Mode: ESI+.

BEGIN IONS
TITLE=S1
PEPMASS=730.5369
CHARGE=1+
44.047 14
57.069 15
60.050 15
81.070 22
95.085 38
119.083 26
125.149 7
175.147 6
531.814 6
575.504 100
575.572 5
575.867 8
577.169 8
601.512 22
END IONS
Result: Composition C40H77NO8P+; not identified further. Likely class: Glycerophospholipids. RT 8.9 min.
Peak assignments: 575.572 C39H75O2+ | 575.504 C37H67O4+ | 175.147 C13H19+ | 95.085 C7H11+ | 81.070 C6H9+ | 57.069 C4H9+

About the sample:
Sample origin: Thapsia garganica
Preparation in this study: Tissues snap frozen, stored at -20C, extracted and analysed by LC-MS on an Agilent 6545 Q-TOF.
Study: Thapsia Chemical Defense
